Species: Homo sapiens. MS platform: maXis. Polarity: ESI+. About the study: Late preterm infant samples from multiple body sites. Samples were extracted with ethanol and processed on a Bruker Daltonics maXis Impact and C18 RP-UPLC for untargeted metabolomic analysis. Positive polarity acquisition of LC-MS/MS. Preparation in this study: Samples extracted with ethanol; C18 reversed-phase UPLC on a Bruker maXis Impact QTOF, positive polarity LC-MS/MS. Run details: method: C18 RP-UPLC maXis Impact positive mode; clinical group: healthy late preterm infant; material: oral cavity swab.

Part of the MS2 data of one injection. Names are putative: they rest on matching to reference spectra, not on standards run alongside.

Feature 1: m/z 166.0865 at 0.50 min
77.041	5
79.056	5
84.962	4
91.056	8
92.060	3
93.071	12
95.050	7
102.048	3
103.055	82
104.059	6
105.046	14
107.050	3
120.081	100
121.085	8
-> [M+H]+, C9H11NO2, NC(Cc1ccccc1)C(=O)O, Phenylalanine [level 2]. Belongs to Organic acids and derivatives / Carboxylic acids and derivatives.
Assigned peaks: 91.056 C7H7+ benzyl/tropylium | 93.071 C7H9+ (piece *Cc1ccccc1) | 95.050 C6H7O+ | 103.055 C8H7+ | 120.081 C8H10N+ phenylalanine immonium

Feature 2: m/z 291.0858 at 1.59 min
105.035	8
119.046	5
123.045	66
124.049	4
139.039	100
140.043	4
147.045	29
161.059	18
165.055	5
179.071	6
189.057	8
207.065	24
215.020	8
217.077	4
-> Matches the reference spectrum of epicatechin. Formula C15H14O6, ion [M+H]+, structure OC1Cc2c(O)cc(O)cc2OC1c1ccc(O)c(O)c1. Could also be 3`,4,4`,5,7-Pentahydroxyflavan (Oc1cc(O)c2c(c1)OC(c1ccc(O)c(O)c1)CC2O). Class: Phenylpropanoids and polyketides / Flavonoids.
Assigned peaks: 123.045 C7H7O2+ | 139.039 C7H7O3+ | 147.045 C9H7O2+ | 161.059 C10H9O2+ | 165.055 C9H9O3+ | 179.071 C10H11O3+ | 189.057 C11H9O3+ | 207.065 C11H11O4+

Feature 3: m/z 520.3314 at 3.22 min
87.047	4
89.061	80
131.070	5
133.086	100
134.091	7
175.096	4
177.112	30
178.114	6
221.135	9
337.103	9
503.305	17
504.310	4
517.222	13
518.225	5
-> Best structure, with high confidence: undecaethylene glycol, OCCOCCOCCOCCOCCOCCOCCOCCOCCOCCOCCO (C22H46O12, [M+NH4]+). Class: Organooxygen compounds. Estimated probability 0.93.
Assigned peaks: 89.061 C4H9O2+ (piece *CCOCCO) | 131.070 C6H11O3+ | 133.086 C6H13O3+ (piece *CCOCCOCCO) | 175.096 C8H15O4+ | 177.112 C8H17O4+ (piece *CCOCCOCCOCCO) | 221.135 C17H17+ | 503.305 C22H47O12+
Structure candidates for C22H46O12 [M+NH4]+, most likely first: 0.93 undecaethylene glycol, OCCOCCOCCOCCOCCOCCOCCOCCOCCOCCOCCO | 0.07 something else

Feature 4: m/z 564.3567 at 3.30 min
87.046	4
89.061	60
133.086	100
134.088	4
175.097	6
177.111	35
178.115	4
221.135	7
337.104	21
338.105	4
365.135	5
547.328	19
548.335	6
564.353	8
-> C24H50O13, [M+NH4]+: dodecaethylene glycol or an isomer (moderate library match). OCCOCCOCCOCCOCCOCCOCCOCCOCCOCCOCCOCCO. Class: Organooxygen compounds.
Assigned peaks: 87.046 C4H7O2+ | 89.061 C4H9O2+ | 133.086 C6H13O3+ | 175.097 C8H15O4+ | 177.111 C8H17O4+ | 221.135 C17H17+ | 547.328 C24H51O13+ | 548.335 C23H50NO13+

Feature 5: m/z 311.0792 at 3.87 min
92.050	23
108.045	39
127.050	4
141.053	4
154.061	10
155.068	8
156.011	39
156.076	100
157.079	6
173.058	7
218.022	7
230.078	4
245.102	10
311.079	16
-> Ion formula C12H15N4O4S+; adduct and structure open. Class: Benzene and substituted derivatives. Estimated probability 1.00.
Assigned peaks: 92.050 C6H6N+ | 108.045 C6H6NO+ | 154.061 C6H8N3O2+ | 156.011 C6H6NO2S+ | 156.076 C6H10N3O2+ | 173.058 C6H9N2O4+ | 245.102 C12H13N4O2+ | 311.079 C12H15N4O4S+ precursor

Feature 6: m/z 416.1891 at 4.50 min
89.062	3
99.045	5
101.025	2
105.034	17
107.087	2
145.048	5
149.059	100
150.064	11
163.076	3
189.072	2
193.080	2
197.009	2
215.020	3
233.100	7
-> C19H30NO9+; most likely C19H26O9 as [M+NH4]+. No structure assigned. Class: Benzene and substituted derivatives. Estimated probability 0.96.
Assigned peaks: 99.045 C5H7O2+ | 105.034 C7H5O+ | 145.048 C6H9O4+ | 149.059 C9H9O2+ | 233.100 C10H17O6+
Structure candidates for C19H26O9 [M+NH4]+, most likely first: 0.21 O=C(CCC(=O)OCCOCCOC(=O)c1ccccc1)OCCOCCO (in silico) | 0.79 something else

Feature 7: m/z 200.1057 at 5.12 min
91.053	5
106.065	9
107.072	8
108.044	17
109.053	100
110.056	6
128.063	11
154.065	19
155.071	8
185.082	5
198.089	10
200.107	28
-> C13H14NO+; most likely C13H13NO as [M+H]+. No structure assigned. Class: Benzene and substituted derivatives. Estimated probability 0.96.
Assigned peaks: 91.053 C7H7+ | 106.065 C7H8N+ | 108.044 C6H6NO+ | 154.065 C11H8N+ | 200.107 C13H14NO+ precursor

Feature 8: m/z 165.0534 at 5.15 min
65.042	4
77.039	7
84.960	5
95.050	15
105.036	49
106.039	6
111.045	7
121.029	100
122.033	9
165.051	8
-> Ion formula C9H9O3+; adduct and structure open. Estimated probability 0.99.
Assigned peaks: 77.039 C6H5+ | 95.050 C6H7O+ | 111.045 C6H7O2+ | 121.029 C7H5O2+

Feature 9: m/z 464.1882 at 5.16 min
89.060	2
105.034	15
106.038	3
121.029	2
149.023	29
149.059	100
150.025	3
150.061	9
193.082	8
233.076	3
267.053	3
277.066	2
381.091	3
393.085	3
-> C23H30NO9+; most likely C23H26O9 as [M+NH4]+. No structure assigned. Class: Benzene and substituted derivatives. Estimated probability 0.97.
Assigned peaks: 105.034 C7H5O+ | 149.023 C8H5O3+ | 149.059 C9H9O2+
Structure candidates for C23H26O9 [M+NH4]+, most likely first: 0.23 O=C(OCCOCCOC(=O)c1ccccc1C(=O)OCCOCCO)c1ccccc1 (in silico) | 0.77 something else

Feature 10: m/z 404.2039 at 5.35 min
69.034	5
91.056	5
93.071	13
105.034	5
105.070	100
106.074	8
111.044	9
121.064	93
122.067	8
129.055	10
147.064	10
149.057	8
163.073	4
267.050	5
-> C22H30NO6+; most likely C22H26O6 as [M+NH4]+. No structure assigned. Estimated probability 0.94.
Assigned peaks: 69.034 C4H5O+ | 91.056 C7H7+ | 93.071 C7H9+ | 105.034 C7H5O+ | 105.070 C8H9+ | 111.044 C6H7O2+ | 121.064 C8H9O+ | 129.055 C6H9O3+ | 147.064 C6H11O4+
Structure candidates for C22H26O6 [M+NH4]+, most likely first: 0.47 Cc1ccc(C2OC3COC(c4ccc(C)cc4)OC3C(C(O)CO)O2)cc1 | 0.09 Cc1ccc(C2OCC(C(O)C(O)C3COC(c4ccc(C)cc4)O3)O2)cc1 | 0.04 Cc1ccccc1C1OC2COC(c3ccccc3C)OC2C(C(O)CO)O1 | 0.03 Cc1ccc(C2OCC(C3OC(c4ccc(C)cc4)OC3C(O)CO)O2)cc1 | 0.37 something else

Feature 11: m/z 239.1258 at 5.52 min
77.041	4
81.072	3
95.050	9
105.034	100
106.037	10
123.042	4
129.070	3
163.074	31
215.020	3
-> C13H19O4+; most likely C13H18O4 as [M+H]+. No structure assigned. Class: Benzene and substituted derivatives. Estimated probability 0.96.
Assigned peaks: 95.050 C6H7O+ | 105.034 C7H5O+ | 163.074 C10H11O2+

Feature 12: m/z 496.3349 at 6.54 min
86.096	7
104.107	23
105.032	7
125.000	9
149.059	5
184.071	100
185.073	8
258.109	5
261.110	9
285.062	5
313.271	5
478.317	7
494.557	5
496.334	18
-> [M+H]+ of C24H50NO7P. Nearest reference: LPC 16:0; the fit is partial. Class: lysophosphatidylcholine.
Assigned peaks: 86.096 C5H12N+ | 104.107 C5H14NO+ | 125.000 C2H6O4P+ | 184.071 C5H15NO4P+ | 258.109 C8H21NO6P+ | 313.271 C19H37O3+

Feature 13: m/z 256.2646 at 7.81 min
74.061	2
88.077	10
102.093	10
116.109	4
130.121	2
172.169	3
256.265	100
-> Level 3: C16H33NO | [M+H]+ | Palmitamide or isomer | CCCCCCCCCCCCCCCC(N)=O In shorthand, FA 16:0 amide. Chain, branch and double-bond positions are not determined. Compound class: Fatty Acyls.
Assigned peaks: 74.061 C3H8NO+ | 88.077 C4H10NO+ | 102.093 C5H12NO+ | 116.109 C6H14NO+ | 130.121 C7H16NO+ | 172.169 C10H22NO+ | 256.265 C16H34NO+ precursor

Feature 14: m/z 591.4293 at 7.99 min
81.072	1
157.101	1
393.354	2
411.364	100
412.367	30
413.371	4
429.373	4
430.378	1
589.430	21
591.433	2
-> C35H59O7+; most likely C35H58O7 as [M+H]+. No structure assigned. Estimated probability 0.95.
Assigned peaks: 411.364 C29H47O+ | 429.373 C29H49O2+ | 591.433 C35H59O7+ precursor
Structure candidates for C35H58O7 [M+H]+, most likely first: 0.47 CCC(CCC(C)C1CCC2C3C(=O)C=C4CC(OC5OC(CO)C(O)C(O)C5O)CCC4(C)C3CCC12C)C(C)C | 0.53 something else

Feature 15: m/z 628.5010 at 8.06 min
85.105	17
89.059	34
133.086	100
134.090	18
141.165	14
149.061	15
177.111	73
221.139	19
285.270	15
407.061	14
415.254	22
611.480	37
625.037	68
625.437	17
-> C32H70NO10+; most likely C32H66O10 as [M+NH4]+. No structure assigned. Class: Organooxygen compounds. Estimated probability 0.95.
Assigned peaks: 89.059 C4H9O2+ | 133.086 C6H13O3+ | 141.165 C10H21+ | 149.061 C9H9O2+ | 177.111 C8H17O4+ | 221.139 C10H21O5+ | 415.254 C18H39O10+ | 611.480 C32H67O10+
Structure candidates for C32H66O10 [M+NH4]+, most likely first: 0.49 CCCCCCCCCCCCCCOCCOCCOCCOCCOCCOCCOCCOCCOCCO | 0.51 something else

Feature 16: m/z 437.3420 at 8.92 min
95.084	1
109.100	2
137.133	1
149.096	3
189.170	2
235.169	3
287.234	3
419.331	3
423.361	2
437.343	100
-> Best ion formula, uncertain: C30H45O2+. Estimated probability 0.73.
Assigned peaks: 95.084 C7H11+ | 109.100 C8H13+ | 137.133 C10H17+ | 149.096 C10H13O+ | 235.169 C15H23O2+ | 287.234 C20H31O+ | 419.331 C30H43O+ | 437.343 C30H45O2+ precursor

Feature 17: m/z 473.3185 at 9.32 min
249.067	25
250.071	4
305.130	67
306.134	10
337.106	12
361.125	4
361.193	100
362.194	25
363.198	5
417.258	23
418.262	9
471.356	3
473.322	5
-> C29H46O3P+; most likely C29H45O3P as [M+H]+. No structure assigned. Class: Benzene and substituted derivatives. Estimated probability 0.94.
Assigned peaks: 249.067 C13H14O3P+ | 305.130 C17H22O3P+ | 361.193 C21H30O3P+ | 417.258 C25H38O3P+ | 473.322 C29H46O3P+ precursor
Structure candidates for C29H45O3P [M+H]+, most likely first: 0.25 CC(C)(C)c1ccc(OP(C)(=O)Oc2ccc(C(C)(C)C)cc2C(C)(C)C)c(C(C)(C)C)c1 | 0.14 bis(2,4-ditert-butylphenyl) methyl phosphite, COP(Oc1ccc(C(C)(C)C)cc1C(C)(C)C)Oc1ccc(C(C)(C)C)cc1C(C)(C)C | 0.11 Cc1cc(C(C)(C)C)c(OP(O)Oc2ccc(C(C)(C)C)cc2C(C)(C)C)c(C(C)(C)C)c1 | 0.50 something else

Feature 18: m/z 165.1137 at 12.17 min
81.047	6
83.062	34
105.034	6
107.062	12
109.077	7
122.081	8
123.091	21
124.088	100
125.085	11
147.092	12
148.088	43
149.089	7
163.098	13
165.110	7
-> Best ion formula, uncertain: C8H13N4+. Estimated probability 0.81.
Assigned peaks: 81.047 C4H5N2+ | 83.062 C4H7N2+ | 107.062 C6H7N2+ | 109.077 C6H9N2+ | 123.091 C7H11N2+ | 124.088 C6H10N3+ | 148.088 C8H10N3+

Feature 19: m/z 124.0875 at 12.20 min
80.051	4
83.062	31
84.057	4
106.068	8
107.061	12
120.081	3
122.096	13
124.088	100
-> Ion formula C6H10N3+; adduct and structure open. Estimated probability 1.00.
Assigned peaks: 80.051 C5H6N+ | 83.062 C4H7N2+ | 84.057 C3H6N3+ | 107.061 C6H7N2+ | 124.088 C6H10N3+ precursor
